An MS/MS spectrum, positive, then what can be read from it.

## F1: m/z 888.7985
551.500 22 C35H67O4+
577.515 35 C37H69O4+
589.515 26 C38H69O4+
591.530 18 C38H71O4+
601.515 16 C39H69O4+
603.530 7 C39H71O4+
615.529 4 C40H71O4+
850.775 5
870.855 11
888.795 100 precursor
ID: Level 3: TG 53:3 | C56H102O6 | [M+NH4]+. Observed at 10.6 min.

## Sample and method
Species: Homo sapiens
Material: plasma
Dataset: Metabolomics Workbench ST000668 - GNPS - Diet manipulation on the lipidome
